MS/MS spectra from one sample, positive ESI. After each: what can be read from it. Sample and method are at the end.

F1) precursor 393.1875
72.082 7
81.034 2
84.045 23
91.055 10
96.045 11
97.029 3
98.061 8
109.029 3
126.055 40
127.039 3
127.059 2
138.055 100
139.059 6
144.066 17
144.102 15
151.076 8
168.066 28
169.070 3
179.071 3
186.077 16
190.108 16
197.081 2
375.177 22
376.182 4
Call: C16H29N2O9+; most likely C16H28N2O9 as [M+H]+. No structure assigned. (p = 1.00). It comes off at 372 s.
Chance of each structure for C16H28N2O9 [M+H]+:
- CC(=O)NC1C(O)OC(CO)C(O)C1OC(C)C(=O)NC(C(=O)O)C(C)C (in silico) (10%)
- CC(=O)NC(C=O)C(OC(C)C(=O)NC(C(=O)O)C(C)C)C(O)C(O)CO (in silico) (3%)
- other (87%)
Peak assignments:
- 190.108 C8H16NO4+
- 186.077 C8H12NO4+
- 168.066 C8H10NO3+
- 151.076 C9H11O2+
- 144.102 C7H14NO2+
- 144.066 C6H10NO3+
- 138.055 C7H8NO2+
- 126.055 C6H8NO2+
- 98.061 C5H8NO+
- 96.045 C5H6NO+
- 91.055 C7H7+
- 84.045 C4H6NO+
- 72.082 C4H10N+

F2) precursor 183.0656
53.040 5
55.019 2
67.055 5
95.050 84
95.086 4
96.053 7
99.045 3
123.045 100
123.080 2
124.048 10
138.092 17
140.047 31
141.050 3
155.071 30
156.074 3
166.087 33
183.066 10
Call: Putatively Syringaldehyde (C9H10O4, [M+H]+): COc1cc(C=O)cc(OC)c1O. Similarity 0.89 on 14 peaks. It comes off at 372 s.
Peak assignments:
- 183.066 C9H11O4+ precursor
- 155.071 C8H11O3+
- 140.047 C7H8O3+•
- 123.045 C7H7O2+
- 95.050 C6H7O+
- 67.055 C5H7+
- 55.019 C3H3O+
- 53.040 C4H5+

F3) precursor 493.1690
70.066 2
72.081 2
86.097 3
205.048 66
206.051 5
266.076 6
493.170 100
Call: C22H30NaO11+; most likely C22H30O11 as [M+Na]+. No structure assigned. (p = 0.94). It comes off at 370 s.
Chance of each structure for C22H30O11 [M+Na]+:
- COc1cc(C(O)C(CO)Oc2c(OC)cc(C(O)C(O)CO)cc2OC)cc(OC)c1O (in silico) (18%)
- other (82%)
Peak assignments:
- 493.170 C22H30NaO11+ precursor
- 205.048 C9H10NaO4+

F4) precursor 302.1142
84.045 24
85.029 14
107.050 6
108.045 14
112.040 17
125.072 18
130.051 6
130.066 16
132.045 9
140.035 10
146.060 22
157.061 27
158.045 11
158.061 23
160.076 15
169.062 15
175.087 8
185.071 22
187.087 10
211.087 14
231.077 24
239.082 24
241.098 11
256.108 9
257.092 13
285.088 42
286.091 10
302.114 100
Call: Composition C15H16N3O4+; not identified further. (p = 0.99). It comes off at 363 s.
Peak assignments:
- 302.114 C15H16N3O4+ precursor
- 285.088 C15H13N2O4+
- 241.098 C14H13N2O2+
- 239.082 C14H11N2O2+
- 231.077 C12H11N2O3+
- 211.087 C13H11N2O+
- 187.087 C11H11N2O+
- 185.071 C11H9N2O+
- 169.062 C7H9N2O3+
- 160.076 C10H10NO+
- 158.061 C10H8NO+
- 158.045 C6H8NO4+
- 157.061 C6H9N2O3+
- 146.060 C9H8NO+
- 140.035 C6H6NO3+
- 132.045 C8H6NO+
- 130.066 C9H8N+
- 130.051 C5H8NO3+
- 125.072 C6H9N2O+
- 112.040 C5H6NO2+
- 108.045 C6H6NO+
- 107.050 C7H7O+
- 85.029 C4H5O2+
- 84.045 C4H6NO+

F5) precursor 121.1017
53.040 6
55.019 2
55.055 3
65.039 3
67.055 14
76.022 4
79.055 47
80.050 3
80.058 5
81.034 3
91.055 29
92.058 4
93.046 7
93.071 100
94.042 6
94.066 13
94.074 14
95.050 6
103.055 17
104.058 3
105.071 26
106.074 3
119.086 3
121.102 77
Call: Composition C9H13+; not identified further. (p = 0.96). It comes off at 364 s.
Peak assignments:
- 121.102 C9H13+ precursor
- 105.071 C8H9+
- 93.071 C7H9+
- 91.055 C7H7+
- 79.055 C6H7+
- 67.055 C5H7+
- 53.040 C4H5+

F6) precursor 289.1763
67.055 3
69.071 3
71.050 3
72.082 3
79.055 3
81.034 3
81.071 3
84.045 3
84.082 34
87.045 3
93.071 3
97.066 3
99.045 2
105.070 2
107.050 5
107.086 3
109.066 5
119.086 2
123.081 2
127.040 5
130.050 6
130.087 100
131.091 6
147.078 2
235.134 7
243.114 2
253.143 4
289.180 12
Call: C13H25N2O5+; most likely C13H24N2O5 as [M+H]+. No structure assigned. (p = 0.96). It comes off at 367 s.
Peak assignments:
- 289.180 C13H25N2O5+ precursor
- 130.087 C6H12NO2+
- 130.050 C5H8NO3+
- 127.040 C6H7O3+
- 109.066 C7H9O+
- 107.050 C7H7O+
- 84.082 C5H10N+

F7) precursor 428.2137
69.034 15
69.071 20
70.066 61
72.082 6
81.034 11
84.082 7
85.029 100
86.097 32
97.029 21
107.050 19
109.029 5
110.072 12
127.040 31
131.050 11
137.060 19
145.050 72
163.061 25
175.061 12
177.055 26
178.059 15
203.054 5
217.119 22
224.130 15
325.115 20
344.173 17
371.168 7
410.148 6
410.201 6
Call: Composition C17H34NO11+; not identified further. (p = 1.00). It comes off at 371 s.
Peak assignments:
- 344.173 C16H26NO7+
- 325.115 C12H21O10+
- 224.130 C12H18NO3+
- 177.055 C10H9O3+
- 175.061 C7H11O5+
- 163.061 C6H11O5+
- 145.050 C6H9O4+
- 137.060 C8H9O2+
- 131.050 C9H7O+
- 127.040 C6H7O3+
- 109.029 C6H5O2+
- 107.050 C7H7O+
- 97.029 C5H5O2+
- 85.029 C4H5O2+
- 81.034 C5H5O+
- 69.071 C5H9+
- 69.034 C4H5O+

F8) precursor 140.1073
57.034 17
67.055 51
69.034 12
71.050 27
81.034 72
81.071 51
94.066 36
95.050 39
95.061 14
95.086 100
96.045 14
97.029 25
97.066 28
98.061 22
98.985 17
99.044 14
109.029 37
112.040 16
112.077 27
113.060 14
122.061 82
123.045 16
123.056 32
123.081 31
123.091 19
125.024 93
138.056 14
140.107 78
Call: Composition C8H14NO+; not identified further. (p = 0.94). It comes off at 371 s.
Peak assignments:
- 140.107 C8H14NO+ precursor
- 123.081 C8H11O+
- 112.077 C6H10NO+
- 98.061 C5H8NO+
- 97.066 C6H9O+
- 96.045 C5H6NO+
- 95.086 C7H11+
- 95.050 C6H7O+
- 94.066 C6H8N+
- 81.071 C6H9+
- 81.034 C5H5O+
- 71.050 C4H7O+
- 69.034 C4H5O+
- 67.055 C5H7+
- 57.034 C3H5O+

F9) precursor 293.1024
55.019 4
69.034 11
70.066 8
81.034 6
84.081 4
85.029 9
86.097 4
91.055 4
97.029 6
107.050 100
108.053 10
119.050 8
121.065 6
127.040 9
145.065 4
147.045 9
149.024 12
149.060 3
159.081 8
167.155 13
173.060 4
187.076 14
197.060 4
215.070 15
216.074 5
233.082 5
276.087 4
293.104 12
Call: Best ion formula, uncertain: C15H17O6+. (p = 0.84). It comes off at 371 s.
Peak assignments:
- 293.104 C15H17O6+ precursor
- 233.082 C13H13O4+
- 215.070 C13H11O3+
- 187.076 C12H11O2+
- 173.060 C11H9O2+
- 159.081 C11H11O+
- 149.024 C8H5O3+
- 147.045 C9H7O2+
- 127.040 C6H7O3+
- 121.065 C8H9O+
- 119.050 C8H7O+
- 107.050 C7H7O+
- 97.029 C5H5O2+
- 85.029 C4H5O2+
- 81.034 C5H5O+
- 69.034 C4H5O+

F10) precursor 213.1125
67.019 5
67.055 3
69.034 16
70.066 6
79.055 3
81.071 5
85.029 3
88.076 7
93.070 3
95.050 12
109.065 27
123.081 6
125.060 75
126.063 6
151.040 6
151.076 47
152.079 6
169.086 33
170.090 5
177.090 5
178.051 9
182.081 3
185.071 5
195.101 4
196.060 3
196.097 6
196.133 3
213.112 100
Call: C11H17O4+; most likely C11H16O4 as [M+H]+. No structure assigned. (p = 0.96). It comes off at 366 s.
Peak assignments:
- 213.112 C11H17O4+ precursor
- 169.086 C9H13O3+
- 151.076 C9H11O2+
- 151.040 C8H7O3+
- 125.060 C7H9O2+
- 123.081 C8H11O+
- 109.065 C7H9O+
- 95.050 C6H7O+
- 85.029 C4H5O2+
- 81.071 C6H9+
- 69.034 C4H5O+
- 67.055 C5H7+
- 67.019 C4H3O+

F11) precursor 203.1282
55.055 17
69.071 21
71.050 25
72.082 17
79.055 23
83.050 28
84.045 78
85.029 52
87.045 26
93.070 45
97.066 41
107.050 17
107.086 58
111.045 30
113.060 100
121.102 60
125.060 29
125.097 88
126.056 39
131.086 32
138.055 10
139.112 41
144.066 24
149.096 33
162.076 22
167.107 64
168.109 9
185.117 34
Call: Composition C10H19O4+; not identified further. (p = 1.00). It comes off at 366 s.
Peak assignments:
- 185.117 C10H17O3+
- 167.107 C10H15O2+
- 149.096 C10H13O+
- 139.112 C9H15O+
- 131.086 C10H11+
- 125.097 C8H13O+
- 125.060 C7H9O2+
- 121.102 C9H13+
- 113.060 C6H9O2+
- 111.045 C6H7O2+
- 107.086 C8H11+
- 107.050 C7H7O+
- 97.066 C6H9O+
- 93.070 C7H9+
- 87.045 C4H7O2+
- 85.029 C4H5O2+
- 83.050 C5H7O+
- 79.055 C6H7+
- 71.050 C4H7O+
- 69.071 C5H9+
- 55.055 C4H7+

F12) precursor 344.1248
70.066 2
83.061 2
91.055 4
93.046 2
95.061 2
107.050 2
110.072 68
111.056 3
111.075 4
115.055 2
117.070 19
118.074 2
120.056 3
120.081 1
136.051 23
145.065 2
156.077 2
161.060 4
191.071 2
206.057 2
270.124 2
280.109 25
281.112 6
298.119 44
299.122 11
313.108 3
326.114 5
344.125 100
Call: C17H18N3O5+; most likely C17H17N3O5 as [M+H]+. No structure assigned. (p = 0.81). It comes off at 368 s.
Peak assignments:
- 344.125 C17H18N3O5+ precursor
- 326.114 C17H16N3O4+
- 298.119 C16H16N3O3+
- 280.109 C16H14N3O2+
- 161.060 C10H9O2+
- 136.051 C6H6N3O+
- 120.056 C6H6N3+
- 117.070 C9H9+
- 110.072 C5H8N3+
- 91.055 C7H7+

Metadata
Sample origin: Cyrtopodium glutiniferum
Mass spectrometer: Q Exactive Plus
Preparation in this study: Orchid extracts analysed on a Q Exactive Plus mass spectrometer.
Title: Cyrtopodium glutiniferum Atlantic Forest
